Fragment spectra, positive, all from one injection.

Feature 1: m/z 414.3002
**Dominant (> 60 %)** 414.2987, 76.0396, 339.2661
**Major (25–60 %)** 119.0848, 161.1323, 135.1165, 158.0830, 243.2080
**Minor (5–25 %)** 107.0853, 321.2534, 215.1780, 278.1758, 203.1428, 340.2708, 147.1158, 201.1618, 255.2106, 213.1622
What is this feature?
The ion is C26H40NO3+. (p = 0.99).
Candidates for C26H41NO4 [M+H-H2O]+, with the chance of each: 0.30 CC(CCC(=O)NCC(=O)O)C1CCC2C3CC=C4CC(O)CCC4(C)C3CCC12C | 0.70 none of these
Assigned peaks: m/z 76.0396 C2H6NO2+ | m/z 107.0853 C8H11+ | m/z 119.0848 C9H11+ | m/z 135.1165 C10H15+ | m/z 147.1158 C11H15+ | m/z 161.1323 C12H17+ | m/z 203.1428 C14H19O+ | m/z 215.1780 C16H23+ | m/z 255.2106 C19H27+ | m/z 339.2661 C24H35O+ (loss of C2H5NO2) | m/z 414.2987 C26H40NO3+ precursor

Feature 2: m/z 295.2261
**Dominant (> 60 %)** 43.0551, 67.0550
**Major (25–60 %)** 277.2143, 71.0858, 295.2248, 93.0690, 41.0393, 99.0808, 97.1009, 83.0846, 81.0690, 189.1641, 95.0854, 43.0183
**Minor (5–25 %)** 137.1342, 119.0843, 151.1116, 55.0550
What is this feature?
The ion is C18H31O3+. (p = 1.00).
Assigned peaks: m/z 41.0393 C3H5+ | m/z 43.0183 C2H3O+ | m/z 43.0551 C3H7+ | m/z 55.0550 C4H7+ | m/z 67.0550 C5H7+ | m/z 71.0858 C5H11+ | m/z 81.0690 C6H9+ | m/z 83.0846 C6H11+ | m/z 93.0690 C7H9+ | m/z 95.0854 C7H11+ | m/z 97.1009 C7H13+ | m/z 99.0808 C6H11O+ | m/z 119.0843 C9H11+ | m/z 151.1116 C10H15O+ | m/z 189.1641 C14H21+ | m/z 295.2248 C18H31O3+ precursor

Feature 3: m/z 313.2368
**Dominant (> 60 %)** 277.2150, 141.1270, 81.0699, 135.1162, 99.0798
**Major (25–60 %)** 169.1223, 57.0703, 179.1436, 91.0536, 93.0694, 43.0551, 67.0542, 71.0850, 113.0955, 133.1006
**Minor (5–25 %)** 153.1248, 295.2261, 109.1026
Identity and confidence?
Likely formula C18H32O4 ([M+H]+, ion C18H33O4+). (p = 0.85).
Assigned peaks: m/z 43.0551 C3H7+ | m/z 57.0703 C4H9+ | m/z 67.0542 C5H7+ | m/z 71.0850 C5H11+ | m/z 81.0699 C6H9+ | m/z 91.0536 C7H7+ | m/z 93.0694 C7H9+ | m/z 99.0798 C6H11O+ | m/z 113.0955 C7H13O+ | m/z 133.1006 C10H13+ | m/z 135.1162 C10H15+ | m/z 141.1270 C9H17O+ | m/z 169.1223 C10H17O2+ | m/z 179.1436 C12H19O+ | m/z 277.2150 C18H29O2+ (loss of 2 H2O) | m/z 295.2261 C18H31O3+ (loss of H2O)

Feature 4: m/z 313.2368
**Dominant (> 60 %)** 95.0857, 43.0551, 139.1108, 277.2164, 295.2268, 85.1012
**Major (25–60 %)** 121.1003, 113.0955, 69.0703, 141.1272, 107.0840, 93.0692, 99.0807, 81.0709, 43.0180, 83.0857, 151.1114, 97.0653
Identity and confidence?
The ion is C18H33O4+. (p = 1.00).
Assigned peaks: m/z 43.0180 C2H3O+ | m/z 43.0551 C3H7+ | m/z 69.0703 C5H9+ | m/z 83.0857 C6H11+ | m/z 85.1012 C6H13+ | m/z 93.0692 C7H9+ | m/z 95.0857 C7H11+ | m/z 97.0653 C6H9O+ | m/z 99.0807 C6H11O+ | m/z 113.0955 C7H13O+ | m/z 121.1003 C9H13+ | m/z 139.1108 C9H15O+ | m/z 141.1272 C9H17O+ | m/z 151.1114 C10H15O+ | m/z 277.2164 C18H29O2+ (loss of 2 H2O) | m/z 295.2268 C18H31O3+ (loss of H2O)

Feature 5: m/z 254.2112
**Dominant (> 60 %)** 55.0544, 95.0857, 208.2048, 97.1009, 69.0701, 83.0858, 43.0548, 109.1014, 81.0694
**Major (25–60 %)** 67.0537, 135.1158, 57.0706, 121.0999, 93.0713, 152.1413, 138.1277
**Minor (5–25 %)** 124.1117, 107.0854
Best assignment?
The ion is C15H28NO2+. (p = 0.99).
Assigned peaks: m/z 43.0548 C3H7+ | m/z 55.0544 C4H7+ | m/z 57.0706 C4H9+ | m/z 67.0537 C5H7+ | m/z 69.0701 C5H9+ | m/z 81.0694 C6H9+ | m/z 83.0858 C6H11+ | m/z 95.0857 C7H11+ | m/z 97.1009 C7H13+ | m/z 107.0854 C8H11+ | m/z 109.1014 C8H13+ | m/z 124.1117 C8H14N+ | m/z 135.1158 C10H15+ | m/z 138.1277 C9H16N+ | m/z 208.2048 C14H26N+ (loss of CH2O2)

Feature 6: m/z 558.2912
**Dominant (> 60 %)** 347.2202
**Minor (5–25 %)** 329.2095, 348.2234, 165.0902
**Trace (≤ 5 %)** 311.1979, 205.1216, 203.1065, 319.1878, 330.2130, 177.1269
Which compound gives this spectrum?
Likely formula C27H40O11 ([M+NH4]+, ion C27H44NO11+). (p = 0.94).
Assigned peaks: m/z 165.0902 C10H13O2+ | m/z 203.1065 C13H15O2+ | m/z 205.1216 C13H17O2+ | m/z 329.2095 C21H29O3+ | m/z 347.2202 C21H31O4+

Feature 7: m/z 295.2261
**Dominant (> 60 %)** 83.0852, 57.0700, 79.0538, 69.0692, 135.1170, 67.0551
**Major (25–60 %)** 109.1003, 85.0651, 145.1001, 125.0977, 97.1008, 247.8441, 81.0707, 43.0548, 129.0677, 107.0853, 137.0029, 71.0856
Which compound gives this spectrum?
The ion is C18H31O3+. (p = 1.00).
Assigned peaks: m/z 43.0548 C3H7+ | m/z 57.0700 C4H9+ | m/z 69.0692 C5H9+ | m/z 71.0856 C5H11+ | m/z 79.0538 C6H7+ | m/z 83.0852 C6H11+ | m/z 85.0651 C5H9O+ | m/z 97.1008 C7H13+ | m/z 107.0853 C8H11+ | m/z 109.1003 C8H13+ | m/z 135.1170 C10H15+ | m/z 145.1001 C11H13+

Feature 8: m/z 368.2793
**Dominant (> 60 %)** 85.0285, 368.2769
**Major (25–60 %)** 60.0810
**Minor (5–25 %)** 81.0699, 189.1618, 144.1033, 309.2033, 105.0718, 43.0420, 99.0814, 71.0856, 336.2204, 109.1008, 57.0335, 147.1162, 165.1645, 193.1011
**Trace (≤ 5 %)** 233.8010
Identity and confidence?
Lipid: CAR 14:2 (C21H37NO4, [M+H]+).
Assigned peaks: m/z 57.0335 C3H5O+ | m/z 60.0810 C3H10N+ | m/z 71.0856 C5H11+ | m/z 81.0699 C6H9+ | m/z 85.0285 C4H5O2+ | m/z 109.1008 C8H13+ | m/z 147.1162 C11H15+ | m/z 193.1011 C15H13+ | m/z 368.2769 C21H38NO4+ precursor

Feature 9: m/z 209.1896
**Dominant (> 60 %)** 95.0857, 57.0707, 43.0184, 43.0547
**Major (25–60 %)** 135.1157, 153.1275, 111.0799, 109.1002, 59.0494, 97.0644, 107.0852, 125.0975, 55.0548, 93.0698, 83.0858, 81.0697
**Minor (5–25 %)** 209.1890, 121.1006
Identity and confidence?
The ion is C14H25O+. (p = 1.00).
Candidates for C14H26O2 [M+H-H2O]+, with the chance of each: 0.22 2,4,7,9-Tetramethyl-5-decyne-4,7-diol, CC(C)CC(C)(O)C#CC(C)(O)CC(C)C | 0.78 none of these
Assigned peaks: m/z 43.0184 C2H3O+ | m/z 43.0547 C3H7+ | m/z 55.0548 C4H7+ | m/z 57.0707 C4H9+ | m/z 59.0494 C3H7O+ | m/z 81.0697 C6H9+ | m/z 83.0858 C6H11+ | m/z 93.0698 C7H9+ | m/z 95.0857 C7H11+ | m/z 97.0644 C6H9O+ | m/z 107.0852 C8H11+ | m/z 109.1002 C8H13+ | m/z 111.0799 C7H11O+ (loss of C7H14) | m/z 121.1006 C9H13+ (loss of C5H12O) | m/z 135.1157 C10H15+ (loss of C4H10O) | m/z 153.1275 C10H17O+ (loss of C4H8) | m/z 209.1890 C14H25O+ precursor

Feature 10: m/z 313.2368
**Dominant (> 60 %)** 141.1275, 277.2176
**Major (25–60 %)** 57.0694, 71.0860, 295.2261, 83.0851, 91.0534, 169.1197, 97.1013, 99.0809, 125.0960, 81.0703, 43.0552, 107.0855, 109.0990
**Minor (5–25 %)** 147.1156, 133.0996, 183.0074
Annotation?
The ion is C18H33O4+. (p = 0.99).
Assigned peaks: m/z 57.0694 C4H9+ | m/z 71.0860 C5H11+ | m/z 81.0703 C6H9+ | m/z 83.0851 C6H11+ | m/z 91.0534 C7H7+ | m/z 97.1013 C7H13+ | m/z 99.0809 C6H11O+ | m/z 107.0855 C8H11+ | m/z 125.0960 C8H13O+ | m/z 141.1275 C9H17O+ | m/z 147.1156 C11H15+ | m/z 295.2261 C18H31O3+ (loss of H2O)

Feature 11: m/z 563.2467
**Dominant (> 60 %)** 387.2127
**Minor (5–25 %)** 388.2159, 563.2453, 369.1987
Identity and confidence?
Likely formula C27H40O11 ([M+Na]+, ion C27H40NaO11+). (p = 0.95).
Candidates for C27H40O11 [M+Na]+, with the chance of each: 0.14 CC12CCC(OC3OC(C(=O)O)C(O)C(O)C3O)CC1CCC1C2C(=O)CC2(C)C1CCC2(O)C(=O)CO | 0.86 none of these
Assigned peaks: m/z 387.2127 C21H32NaO5+ | m/z 563.2453 C27H40NaO11+ precursor

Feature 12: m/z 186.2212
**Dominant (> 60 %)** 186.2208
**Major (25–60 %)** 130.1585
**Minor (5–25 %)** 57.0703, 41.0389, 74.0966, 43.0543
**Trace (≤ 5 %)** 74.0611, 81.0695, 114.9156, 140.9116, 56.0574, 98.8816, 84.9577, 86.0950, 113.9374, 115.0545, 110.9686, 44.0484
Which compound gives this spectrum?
The ion is C12H28N+. (p = 1.00).
Assigned peaks: m/z 41.0389 C3H5+ | m/z 43.0543 C3H7+ | m/z 57.0703 C4H9+ | m/z 74.0966 C4H12N+ | m/z 130.1585 C8H20N+ (loss of C4H8) | m/z 186.2208 C12H28N+ precursor

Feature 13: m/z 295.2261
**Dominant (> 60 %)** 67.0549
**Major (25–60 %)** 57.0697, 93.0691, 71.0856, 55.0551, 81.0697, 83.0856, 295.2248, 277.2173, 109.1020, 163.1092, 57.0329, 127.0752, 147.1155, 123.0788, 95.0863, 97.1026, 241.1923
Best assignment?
The ion is C18H31O3+. (p = 1.00).
Assigned peaks: m/z 57.0329 C3H5O+ | m/z 57.0697 C4H9+ | m/z 67.0549 C5H7+ | m/z 71.0856 C5H11+ | m/z 81.0697 C6H9+ | m/z 83.0856 C6H11+ | m/z 93.0691 C7H9+ | m/z 127.0752 C7H11O2+ | m/z 147.1155 C11H15+ | m/z 295.2248 C18H31O3+ precursor

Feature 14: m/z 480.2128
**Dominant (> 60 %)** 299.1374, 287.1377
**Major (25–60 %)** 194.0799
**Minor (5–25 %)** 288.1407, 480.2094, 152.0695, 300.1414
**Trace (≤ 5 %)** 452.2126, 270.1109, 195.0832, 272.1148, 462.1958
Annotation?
Likely formula C26H29N3O6 ([M+H]+, ion C26H30N3O6+). Likely class: Tetrapyrroles and derivatives. (p = 0.95).
Candidates for C26H29N3O6 [M+H]+, with the chance of each: 0.22 C=CC1=C(C)C(=Cc2[nH]c(Cc3[nH]c(C=O)c(C)c3CCC(=O)O)c(CCC(=O)O)c2C)NC1=O | 0.18 C=CC1=C(C)C(=O)NC1=Cc1[nH]c(Cc2[nH]c(C=O)c(C)c2CCC(=O)O)c(CCC(=O)O)c1C | 0.60 none of these
Assigned peaks: m/z 152.0695 C8H10NO2+ | m/z 194.0799 C10H12NO3+ | m/z 287.1377 C16H19N2O3+ | m/z 299.1374 C17H19N2O3+ | m/z 480.2094 C26H30N3O6+ precursor

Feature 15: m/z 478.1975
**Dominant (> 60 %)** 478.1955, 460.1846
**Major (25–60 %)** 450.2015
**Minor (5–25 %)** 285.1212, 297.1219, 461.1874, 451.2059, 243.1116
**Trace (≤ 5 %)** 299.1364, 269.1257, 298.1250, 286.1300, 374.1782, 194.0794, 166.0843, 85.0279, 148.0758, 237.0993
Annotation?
The ion is C26H28N3O6+. (p = 1.00).
Candidates for C26H27N3O6 [M+H]+, with the chance of each: 0.06 C=CC1=C(C)C(=O)N=C1C=c1[nH]c(=Cc2[nH]c(C=O)c(C)c2CCC(=O)O)c(CCC(=O)O)c1C (in silico) | 0.06 C=CC1=C(C)C(C=c2[nH]c(=Cc3[nH]c(C=O)c(C)c3CCC(=O)O)c(CCC(=O)O)c2C)=NC1=O (in silico) | 0.88 none of these
Assigned peaks: m/z 243.1116 C14H15N2O2+ | m/z 285.1212 C13H19NO6+• | m/z 297.1219 C17H17N2O3+ | m/z 450.2015 C25H28N3O5+ (loss of CO) | m/z 460.1846 C26H26N3O5+ (loss of H2O) | m/z 478.1955 C26H28N3O6+ precursor

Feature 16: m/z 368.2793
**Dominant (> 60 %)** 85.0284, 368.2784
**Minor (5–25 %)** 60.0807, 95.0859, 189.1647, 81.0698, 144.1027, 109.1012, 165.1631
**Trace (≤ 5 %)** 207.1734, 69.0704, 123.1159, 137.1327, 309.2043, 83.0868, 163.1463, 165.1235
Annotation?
Level 3: CAR 14:2 | C21H37NO4 | [M+H]+.
Assigned peaks: m/z 60.0807 C3H10N+ | m/z 69.0704 C5H9+ | m/z 81.0698 C6H9+ | m/z 85.0284 C4H5O2+ | m/z 95.0859 C7H11+ | m/z 109.1012 C8H13+ | m/z 123.1159 C9H15+ | m/z 165.1631 C12H21+ | m/z 207.1734 C14H23O+ | m/z 368.2784 C21H38NO4+ precursor

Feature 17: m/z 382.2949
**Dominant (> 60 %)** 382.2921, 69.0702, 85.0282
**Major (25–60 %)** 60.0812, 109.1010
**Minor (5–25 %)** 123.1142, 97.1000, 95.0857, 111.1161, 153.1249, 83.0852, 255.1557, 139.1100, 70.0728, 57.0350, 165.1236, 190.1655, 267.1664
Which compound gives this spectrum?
CAR 15:2, C22H39NO4, [M+H]+; acylcarnitine by its class-specific fragments.
Assigned peaks: m/z 60.0812 C3H10N+ | m/z 69.0702 C5H9+ | m/z 83.0852 C6H11+ | m/z 85.0282 C4H5O2+ | m/z 95.0857 C7H11+ | m/z 97.1000 C7H13+ | m/z 109.1010 C8H13+ | m/z 111.1161 C8H15+ | m/z 382.2921 C22H40NO4+ precursor

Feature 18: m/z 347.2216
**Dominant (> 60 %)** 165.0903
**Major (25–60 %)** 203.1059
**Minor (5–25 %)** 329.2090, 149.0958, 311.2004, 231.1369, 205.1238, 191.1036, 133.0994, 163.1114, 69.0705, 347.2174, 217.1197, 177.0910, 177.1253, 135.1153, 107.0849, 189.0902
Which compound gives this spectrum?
The ion is C21H31O4+. (p = 1.00).
Assigned peaks: m/z 69.0705 C5H9+ | m/z 107.0849 C8H11+ | m/z 149.0958 C10H13O+ | m/z 163.1114 C11H15O+ | m/z 165.0903 C10H13O2+ | m/z 177.0910 C11H13O2+ | m/z 189.0902 C12H13O2+ | m/z 203.1059 C13H15O2+ | m/z 231.1369 C15H19O2+ | m/z 311.2004 C21H27O2+ (loss of 2 H2O) | m/z 329.2090 C21H29O3+ (loss of H2O) | m/z 347.2174 C21H31O4+ precursor

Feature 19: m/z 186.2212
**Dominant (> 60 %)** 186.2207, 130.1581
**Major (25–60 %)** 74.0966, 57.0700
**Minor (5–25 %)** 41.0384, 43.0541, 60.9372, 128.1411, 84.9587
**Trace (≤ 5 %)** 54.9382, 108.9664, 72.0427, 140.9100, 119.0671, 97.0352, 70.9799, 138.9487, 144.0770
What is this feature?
The ion is C12H28N+. (p = 1.00).
Assigned peaks: m/z 41.0384 C3H5+ | m/z 43.0541 C3H7+ | m/z 57.0700 C4H9+ | m/z 74.0966 C4H12N+ | m/z 130.1581 C8H20N+ (loss of C4H8) | m/z 186.2207 C12H28N+ precursor

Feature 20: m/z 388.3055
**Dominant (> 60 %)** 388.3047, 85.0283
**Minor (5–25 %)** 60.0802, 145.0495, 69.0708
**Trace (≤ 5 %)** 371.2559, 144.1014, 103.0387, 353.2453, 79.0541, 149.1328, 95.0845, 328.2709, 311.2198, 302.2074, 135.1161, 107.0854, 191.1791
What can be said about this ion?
[M+H]+ of CAR 14:0;O, C21H41NO5 (rule-based lipid annotation).
Assigned peaks: m/z 60.0802 C3H10N+ | m/z 85.0283 C4H5O2+ | m/z 103.0387 C4H7O3+ | m/z 144.1014 C7H14NO2+ | m/z 145.0495 C6H9O4+ | m/z 388.3047 C21H42NO5+ precursor

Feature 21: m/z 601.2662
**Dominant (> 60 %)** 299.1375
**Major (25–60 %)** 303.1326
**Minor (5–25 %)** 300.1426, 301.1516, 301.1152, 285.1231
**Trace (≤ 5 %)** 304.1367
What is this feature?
The ion is C33H37N4O7+. Likely class: Tetrapyrroles and derivatives. (p = 0.95).
Assigned peaks: m/z 285.1231 C16H17N2O3+ | m/z 299.1375 C17H19N2O3+ | m/z 301.1516 C14H23NO6+• | m/z 303.1326 C16H19N2O4+

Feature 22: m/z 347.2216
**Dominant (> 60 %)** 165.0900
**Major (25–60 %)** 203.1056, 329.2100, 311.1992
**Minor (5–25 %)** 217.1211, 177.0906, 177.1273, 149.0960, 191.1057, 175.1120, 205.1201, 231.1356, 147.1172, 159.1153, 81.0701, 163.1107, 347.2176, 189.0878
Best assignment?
The ion is C21H31O4+. (p = 1.00).
Assigned peaks: m/z 81.0701 C6H9+ | m/z 147.1172 C11H15+ | m/z 149.0960 C10H13O+ | m/z 163.1107 C11H15O+ | m/z 165.0900 C10H13O2+ | m/z 175.1120 C12H15O+ | m/z 177.0906 C11H13O2+ | m/z 177.1273 C12H17O+ | m/z 191.1057 C12H15O2+ | m/z 203.1056 C13H15O2+ | m/z 217.1211 C14H17O2+ | m/z 311.1992 C21H27O2+ (loss of 2 H2O) | m/z 329.2100 C21H29O3+ (loss of H2O) | m/z 347.2176 C21H31O4+ precursor

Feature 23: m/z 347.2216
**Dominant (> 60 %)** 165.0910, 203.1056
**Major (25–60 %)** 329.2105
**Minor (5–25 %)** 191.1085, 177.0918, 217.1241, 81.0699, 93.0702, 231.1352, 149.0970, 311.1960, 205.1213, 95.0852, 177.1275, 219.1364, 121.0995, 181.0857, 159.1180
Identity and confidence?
The ion is C21H31O4+. (p = 1.00).
Assigned peaks: m/z 81.0699 C6H9+ | m/z 93.0702 C7H9+ | m/z 95.0852 C7H11+ | m/z 165.0910 C10H13O2+ | m/z 177.1275 C12H17O+ | m/z 181.0857 C10H13O3+ | m/z 203.1056 C13H15O2+ | m/z 205.1213 C13H17O2+ | m/z 329.2105 C21H29O3+ (loss of H2O)

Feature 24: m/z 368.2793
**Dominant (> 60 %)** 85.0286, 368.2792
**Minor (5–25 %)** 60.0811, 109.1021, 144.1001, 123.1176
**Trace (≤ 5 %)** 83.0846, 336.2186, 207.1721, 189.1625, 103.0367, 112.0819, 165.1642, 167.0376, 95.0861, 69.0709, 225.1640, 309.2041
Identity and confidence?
Level 3: CAR 14:2 | C21H37NO4 | [M+H]+.
Assigned peaks: m/z 60.0811 C3H10N+ | m/z 83.0846 C6H11+ | m/z 85.0286 C4H5O2+ | m/z 189.1625 C14H21+ | m/z 368.2792 C21H38NO4+ precursor

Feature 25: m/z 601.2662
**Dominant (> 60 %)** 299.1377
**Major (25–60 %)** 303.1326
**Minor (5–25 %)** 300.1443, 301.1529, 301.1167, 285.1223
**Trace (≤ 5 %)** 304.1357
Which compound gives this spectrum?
The ion is C33H37N4O7+. (p = 0.95).
Assigned peaks: m/z 285.1223 C16H17N2O3+ | m/z 299.1377 C17H19N2O3+ | m/z 300.1443 C14H22NO6+ | m/z 301.1167 C16H17N2O4+ | m/z 301.1529 C17H21N2O3+ | m/z 303.1326 C16H19N2O4+

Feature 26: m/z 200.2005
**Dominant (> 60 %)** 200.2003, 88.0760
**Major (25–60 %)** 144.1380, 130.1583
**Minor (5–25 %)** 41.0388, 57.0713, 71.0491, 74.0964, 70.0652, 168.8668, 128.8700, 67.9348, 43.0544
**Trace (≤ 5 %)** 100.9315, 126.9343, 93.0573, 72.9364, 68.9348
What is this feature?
Likely formula C12H25NO ([M+H]+, ion C12H26NO+). (p = 0.95).
Candidates for C12H25NO [M+H]+, with the chance of each: 0.47 N,N-dibutylbutanamide, CCCCN(CCCC)C(=O)CCC | 0.53 none of these
Assigned peaks: m/z 41.0388 C3H5+ | m/z 43.0544 C3H7+ | m/z 70.0652 C4H8N+ | m/z 71.0491 C4H7O+ | m/z 74.0964 C4H12N+ | m/z 88.0760 C4H10NO+ | m/z 130.1583 C8H20N+ (loss of C4H6O) | m/z 144.1380 C8H18NO+ (loss of C4H8) | m/z 200.2003 C12H26NO+ precursor

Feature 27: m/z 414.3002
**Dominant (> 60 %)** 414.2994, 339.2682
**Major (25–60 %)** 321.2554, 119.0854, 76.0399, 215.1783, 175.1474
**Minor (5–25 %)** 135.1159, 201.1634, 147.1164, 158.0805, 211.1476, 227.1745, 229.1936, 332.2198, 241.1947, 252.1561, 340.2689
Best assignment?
[M+H-2H2O]+ of C26H43NO5: Glycoursodeoxycholic acid, CC(CCC(=O)NCC(=O)O)C1CCC2C3C(O)CC4CC(O)CCC4(C)C3CCC12C, or an isomer much like it. Likely class: Steroids and steroid derivatives. (p = 0.93).
Candidates, with the chance of each: 0.48 Glycoursodeoxycholic acid, CC(CCC(=O)NCC(=O)O)C1CCC2C3C(O)CC4CC(O)CCC4(C)C3CCC12C as [M+H-2H2O]+ | 0.13 CC(CCC(=O)NCC(=O)O)C1CCC2C3CC=C4CC(O)CCC4(C)C3CCC12C as [M+H-H2O]+ | 0.11 glycodeoxycholic acid, CC(CCC(=O)NCC(=O)O)C1CCC2C3CCC4CC(O)CCC4(C)C3CC(O)C12C as [M+H-2H2O]+ | 0.09 Glycohyodeoxycholic acid, CC(CCC(=O)NCC(=O)O)C1CCC2C3CC(O)C4CC(O)CCC4(C)C3CCC12C as [M+H-2H2O]+ | 0.19 none of these
Assigned peaks: m/z 76.0399 C2H6NO2+ | m/z 119.0854 C9H11+ | m/z 135.1159 C10H15+ | m/z 147.1164 C11H15+ | m/z 158.0805 C7H12NO3+ | m/z 175.1474 C13H19+ | m/z 201.1634 C15H21+ | m/z 211.1476 C16H19+ | m/z 215.1783 C16H23+ | m/z 229.1936 C17H25+ | m/z 241.1947 C18H25+ | m/z 332.2198 C20H30NO3+ (loss of C6H10) | m/z 339.2682 C24H35O+ (loss of C2H5NO2) | m/z 414.2994 C26H40NO3+ precursor

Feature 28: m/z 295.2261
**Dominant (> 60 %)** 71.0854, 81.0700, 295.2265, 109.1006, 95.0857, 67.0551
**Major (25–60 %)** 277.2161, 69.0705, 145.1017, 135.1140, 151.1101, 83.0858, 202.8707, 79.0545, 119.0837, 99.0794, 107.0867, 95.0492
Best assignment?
The ion is C18H31O3+. (p = 1.00).
Assigned peaks: m/z 69.0705 C5H9+ | m/z 71.0854 C5H11+ | m/z 79.0545 C6H7+ | m/z 81.0700 C6H9+ | m/z 83.0858 C6H11+ | m/z 95.0492 C6H7O+ | m/z 95.0857 C7H11+ | m/z 99.0794 C6H11O+ | m/z 109.1006 C8H13+ | m/z 145.1017 C11H13+ | m/z 277.2161 C18H29O2+ (loss of H2O) | m/z 295.2265 C18H31O3+ precursor

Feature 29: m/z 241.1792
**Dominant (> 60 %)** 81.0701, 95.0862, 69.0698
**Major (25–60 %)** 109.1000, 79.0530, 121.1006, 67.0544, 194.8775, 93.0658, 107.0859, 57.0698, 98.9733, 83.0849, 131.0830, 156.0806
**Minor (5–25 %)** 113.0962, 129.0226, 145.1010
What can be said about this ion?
The ion is C14H25O3+. (p = 0.99).
Assigned peaks: m/z 57.0698 C4H9+ | m/z 67.0544 C5H7+ | m/z 69.0698 C5H9+ | m/z 81.0701 C6H9+ | m/z 83.0849 C6H11+ | m/z 95.0862 C7H11+ | m/z 107.0859 C8H11+ | m/z 109.1000 C8H13+ | m/z 113.0962 C7H13O+ | m/z 121.1006 C9H13+ | m/z 145.1010 C11H13+ (loss of C3H12O3)

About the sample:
Sample origin: Homo sapiens
Instrument: 6545 Q-TOF LC/MS
Data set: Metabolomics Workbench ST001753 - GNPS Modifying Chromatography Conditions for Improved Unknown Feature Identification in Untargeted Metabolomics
Keywords: GNPS
